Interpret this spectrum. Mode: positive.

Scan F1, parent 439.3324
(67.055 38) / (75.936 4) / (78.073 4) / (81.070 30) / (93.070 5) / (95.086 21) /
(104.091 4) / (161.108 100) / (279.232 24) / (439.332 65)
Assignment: Ion formula probably C28H43N2O2+. Elutes at 1006 s.

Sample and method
Source: Camellia sinensis
Instrument: Thermo Q-Exactive Focus
Material: dark tea leaves
Dataset: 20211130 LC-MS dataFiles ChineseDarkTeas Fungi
Keywords: Chinese dark teas, fungi
Accession: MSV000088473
